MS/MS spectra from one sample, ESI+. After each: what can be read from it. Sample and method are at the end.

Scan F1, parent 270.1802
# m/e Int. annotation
270.1809 100.0 precursor
110.0713 61.0 C5H8N3+
224.1759 37.7 C12H22N3O+
156.0769 23.7 C6H10N3O2+
70.0655 11.2 C4H8N+
138.0186 10.7 C6H4NO3+
95.0604 10.1 C5H7N2+
122.0237 9.7 C6H4NO2+
254.0294 8.4
84.0809 7.9 C5H10N+
112.0870 6.4 C5H10N3+
116.0706 5.0 C5H10NO2+
225.1791 5.0
72.0811 4.5 C4H10N+
254.0656 4.4
55.0547 3.7 C4H7+
127.0391 3.5 C6H7O3+
127.0867 3.3 C6H11N2O+
253.1188 3.2
84.0445 3.1 C4H6NO+
223.1079 2.9
155.0448 2.8 C6H7N2O3+
140.0344 2.8 C6H6NO3+
140.0707 2.7 C7H10NO2+
111.0747 2.7
146.0603 2.7 C9H8NO+
86.0965 2.7 C5H12N+
199.1073 2.5 C9H15N2O3+
ID: Best ion formula, uncertain: C13H24N3O3+. Elutes at 0.6 min.

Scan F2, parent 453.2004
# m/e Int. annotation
227.1029 100.0 C10H15N2O4+
116.0706 60.3 C5H10NO2+
84.0445 17.0 C4H6NO+
70.0655 15.6 C4H8N+
209.0922 13.8 C10H13N2O3+
181.0972 10.0 C9H13N2O2+
228.1063 8.2
84.0809 3.9
228.0506 2.9
120.0806 2.8
72.0813 2.2
ID: Ion formula C20H29N4O8+; adduct and structure open. Elutes at 0.6 min.

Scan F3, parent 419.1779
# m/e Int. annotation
86.0965 100.0 C5H12N+
110.0714 55.4 C5H8N3+
84.0810 28.1 C5H10N+
173.0555 23.9 C6H9N2O4+
70.0655 22.5 C4H8N+
72.0811 18.8 C4H10N+
288.0829 17.3 C10H14N3O7+
130.0500 16.2 C5H8NO3+
127.0500 16.0 C5H7N2O2+
116.0706 15.1 C5H10NO2+
185.0559 14.8 C7H9N2O4+
88.0395 13.6 C3H6NO2+
231.0610 13.5 C8H11N2O6+
84.0445 13.5 C4H6NO+
132.1021 12.5 C6H14NO2+
247.1288 12.2 C10H19N2O5+
419.1769 12.1 precursor
293.1130 12.0 C14H17N2O5+
70.0290 11.9 C3H4NO+
201.1236 11.0 C9H17N2O3+
253.0926 10.6
229.1185 10.2 C10H17N2O4+
143.1179 10.1 C7H15N2O+
102.0551 9.5 C4H8NO2+
129.1020 9.4 C6H13N2O+
130.0863 8.9 C6H12NO2+
270.0724 4.9 C10H12N3O6+
298.1393 4.5 C13H20N3O5+
ID: Ion C16H27N4O9+, likely [M+H]+ of C16H26N4O9; structure open. Likely class: Polypeptides. Elutes at 0.8 min.

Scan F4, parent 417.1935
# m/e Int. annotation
86.0966 100.0 C5H12N+
132.0656 42.6 C5H10NO3+
72.0811 19.4 C4H10N+
84.0809 13.3 C5H10N+
70.0653 12.0 C4H8N+
116.0705 10.4 C5H10NO2+
258.1453 7.3 C11H20N3O4+
86.0602 7.1 C4H8NO+
173.0550 6.5 C6H9N2O4+
110.0714 6.5 C5H8N3+
87.0999 6.2
129.1022 6.0 C6H13N2O+
286.1393 5.6 C12H20N3O5+
130.0499 5.1 C5H8NO3+
84.0445 4.9 C4H6NO+
102.0551 4.2 C4H8NO2+
145.0610 3.9
130.0862 2.3
156.0772 2.1
118.0864 2.1
140.0688 2.1
ID: Ion C17H29N4O8+, likely [M+H]+ of C17H28N4O8; structure open. Likely class: Carboxylic acids and derivatives. Elutes at 0.9 min.
Ranked candidates for C17H28N4O8 [M+H]+: CCC(C)C(NC(=O)C(CC(=O)O)NC(=O)CN)C(=O)N1CC(O)CC1C(=O)O (in silico), p=0.15; CC(C)CC(NC(=O)C(CC(=O)O)NC(=O)CN)C(=O)N1CC(O)CC1C(=O)O (in silico), p=0.04; something else, p=0.81

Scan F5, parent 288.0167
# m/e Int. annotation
242.0118 100.0 C9H8NO5S+
162.0551 65.6 C9H8NO2+
243.0146 11.3
270.0065 9.3 C10H8NO6S+
163.0586 6.5
84.0808 6.2
86.0965 5.9
72.0811 5.6
143.1181 4.9
261.0540 4.3
70.0655 3.8
288.0171 3.4 precursor
116.0705 2.9
84.0445 2.5
171.1124 2.3
130.0501 2.3
ID: Ion C10H10NO7S+, likely [M+H]+ of C10H9NO7S; structure open. Elutes at 1.0 min.
Ranked candidates for C10H9NO7S [M+H]+: O=C(O)CC1C(=O)Nc2ccc(OS(=O)(=O)O)cc21 (in silico), p=0.11; something else, p=0.89

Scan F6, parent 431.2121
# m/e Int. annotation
132.0655 100.0 C5H10NO3+
86.0966 76.3 C5H12N+
187.0714 51.3 C7H11N2O4+
143.1180 20.4 C7H15N2O+
169.0607 19.0 C7H9N2O3+
130.0500 13.3 C5H8NO3+
300.1547 11.1 C13H22N3O5+
272.1600 9.7 C12H22N3O4+
86.0601 9.5 C4H8NO+
282.1438 8.9 C13H20N3O4+
201.0872 8.1 C8H13N2O4+
72.0811 7.8 C4H10N+
70.0655 7.6 C4H8N+
110.0713 7.5 C5H8N3+
144.0807 7.5 C10H10N+
84.0446 7.3 C4H6NO+
116.0707 6.9 C5H10NO2+
185.1654 6.7 C10H21N2O+
84.0811 5.9 C5H10N+
171.1134 5.4 C8H15N2O2+
245.1497 4.6 C11H21N2O4+
188.0745 4.6
87.0998 4.5
186.1238 4.3 C8H16N3O2+
159.0767 3.6
114.0663 3.6
141.0659 3.6
133.0692 3.2
ID: Ion C18H31N4O8+, likely [M+H]+ of C18H30N4O8; structure open. Likely class: Carboxylic acids and derivatives. Elutes at 1.1 min.

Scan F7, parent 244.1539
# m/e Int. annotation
85.0285 100.0 C4H5O2+
86.0965 56.1 C5H12N+
244.1530 51.9 precursor
84.0809 34.5 C5H10N+
114.0661 33.5
185.0809 31.8 C9H13O4+
184.1331 28.8 C10H18NO2+
180.1014 27.8 C10H14NO2+
84.0444 24.5 C4H6NO+
70.0654 23.8 C4H8N+
179.0698 21.9
72.0811 19.4 C4H10N+
197.1289 16.7
132.1020 16.3 C6H14NO2+
121.0649 15.9 C8H9O+
83.0492 14.9 C5H7O+
107.0490 13.6 C7H7O+
226.1078 11.0
129.1019 10.8
165.0547 10.6
113.9635 10.5
153.0896 9.2
166.1226 8.7 C10H16NO+
123.0441 8.3 C7H7O2+
149.0597 8.2 C9H9O2+
71.0494 8.1 C4H7O+
120.0807 7.5 C8H10N+
116.0708 7.4
ID: Level 3: CAR 5:1 | C12H21NO4 | [M+H]+. Elutes at 1.3 min.

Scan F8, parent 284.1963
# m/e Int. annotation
284.1964 100.0 precursor
110.0713 61.6 C5H8N3+
238.1914 32.8 C13H24N3O+
156.0768 23.6 C6H10N3O2+
225.0758 19.5
95.0604 9.1 C5H7N2+
112.0868 6.1 C5H10N3+
223.0964 5.3
239.1958 5.0
69.0702 4.3 C5H9+
111.0747 3.3
84.0809 3.2 C5H10N+
181.0495 3.0
70.0654 2.8 C4H8N+
163.0753 2.5
205.0471 2.4
226.0795 2.3
86.0965 2.2 C5H12N+
240.2067 2.2 C13H26N3O+
223.1805 1.9 C13H23N2O+
83.0605 1.8 C4H7N2+
116.0708 1.5 C5H10NO2+
239.0231 1.4
239.1709 1.4
157.0808 1.4
205.0859 1.3
55.0548 1.3 C4H7+
107.0491 1.2 C7H7O+
ID: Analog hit: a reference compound | CCCCCCCCC(=O)NC(Cc1c[nH]cn1)C(=O)O | [M+H]+ | delta -12.0000 | -C. Formula C14H25N3O3, [M+H]+. Treat the relationship as a lead only. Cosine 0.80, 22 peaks. Elutes at 1.3 min.

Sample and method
Species: Mus musculus
Mass spectrometer: Q Exactive
Preparation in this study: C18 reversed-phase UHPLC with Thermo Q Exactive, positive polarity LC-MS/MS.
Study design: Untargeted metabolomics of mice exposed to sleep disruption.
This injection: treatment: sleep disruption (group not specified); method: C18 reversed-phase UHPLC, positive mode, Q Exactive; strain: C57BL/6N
Study: ONR MouseStudy
